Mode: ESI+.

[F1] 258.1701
  241.1436, 68 = C13H21O4+ (loss of NH3)
  223.1333, 34 = C13H19O3+ (loss of H2O + NH3)
  183.1018, 26 = C10H15O3+ (loss of C3H9NO)
  181.1225, 69 = C11H17O2+ (loss of C2H7NO2)
  163.1119, 35 = C11H15O+ (loss of C2H9NO3)
  139.1119, 39 = C9H15O+ (loss of C4H9NO3)
  129.0547, 41 = C6H9O3+ (loss of C7H15NO)
  121.1013, 69
  101.0598, 37 = C5H9O2+ (loss of C8H15NO2)
  95.0856, 100 = C7H11+ (loss of C6H13NO4)
Call: Composition C13H24NO4+; not identified further. Eluted at 2.4 min.

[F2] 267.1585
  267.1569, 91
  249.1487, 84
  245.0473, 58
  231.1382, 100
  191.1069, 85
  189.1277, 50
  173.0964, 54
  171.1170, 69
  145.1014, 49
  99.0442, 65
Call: Unknown. Eluted at 2.4 min.

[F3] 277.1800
  277.1791, 25 = C17H25O3+ (precursor)
  137.0963, 44 = C9H13O+ (loss of C8H12O2)
  133.1012, 32 = C10H13+ (loss of C7H12O3)
  125.0599, 100 = C7H9O2+ (loss of C10H16O)
  109.1013, 77 = C8H13+ (loss of C9H12O3)
  107.0856, 26 = C8H11+ (loss of C9H14O3)
  99.0442, 27 = C5H7O2+ (loss of C12H18O)
  95.0857, 25 = C7H11+ (loss of C10H14O3)
  93.0700, 26 = C7H9+ (loss of C10H16O3)
  81.0701, 30 = C6H9+ (loss of C11H16O3)
Call: Composition C17H25O3+; not identified further. Eluted at 2.4 min.

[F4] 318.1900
  283.1544, 16 = C15H23O5+ (loss of H2O + NH3)
  241.1436, 51 = C13H21O4+ (loss of C2H7NO2)
  227.1280, 20 = C12H19O4+ (loss of C3H9NO2)
  223.1331, 17 = C13H19O3+ (loss of C2H9NO3)
  205.1226, 14 = C13H17O2+ (loss of C2H11NO4)
  187.1120, 13 = C13H15O+ (loss of C2H13NO5)
  163.1119, 17 = C11H15O+ (loss of C4H13NO5)
  133.0649, 17 = C9H9O+ (loss of C6H19NO5)
  107.0492, 100 = C7H7O+
  95.0856, 11 = C7H11+
Call: Ion C15H28NO6+, likely [M+NH4]+ of C15H24O6; structure open. Eluted at 2.5 min.

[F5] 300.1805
  283.1537, 47 = C15H23O5+ (loss of NH3)
  265.1434, 95 = C15H21O4+ (loss of H2O + NH3)
  247.1330, 43 = C15H19O3+ (loss of 2 H2O + NH3)
  223.1332, 71 = C13H19O3+ (loss of C2H7NO2)
  205.1225, 32 = C13H17O2+ (loss of C2H9NO3)
  163.1119, 19 = C11H15O+ (loss of C4H11NO4)
  137.0963, 18 = C9H13O+ (loss of C6H13NO4)
  107.0492, 100 = C7H7O+ (loss of C8H19NO4)
  101.0598, 23 = C5H9O2+ (loss of C10H17NO3)
  99.0441, 46 = C5H7O2+
Call: Ion C15H26NO5+, likely [M+NH4]+ of C15H22O5; structure open. Eluted at 2.5 min.
Structure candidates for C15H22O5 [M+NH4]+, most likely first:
- artemisinin, CC1CCC2C(C)C(=O)OC3OC4(C)CCC1C32OO4, p=8%
- Pleurospiroketal A, C=C1C2CCC(C)(O)C(O)C2OC12OC(C)(C)CC2=O, p=4%
- 4,4-bis(2-oxopropyl)nonane-2,5,8-trione, CC(=O)CCC(=O)C(CC(C)=O)(CC(C)=O)CC(C)=O, p=4%
- C=C1C(=O)OC(CC(C)=O)C1CC(=O)C(C)CCCO, p=3%
- something else, p=81%

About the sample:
Sample origin: Homo sapiens
Instrument: Q Exactive
Material: arm skin swab
Extract: ethanol-water (9:1)
Method: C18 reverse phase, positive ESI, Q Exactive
Time: day 2
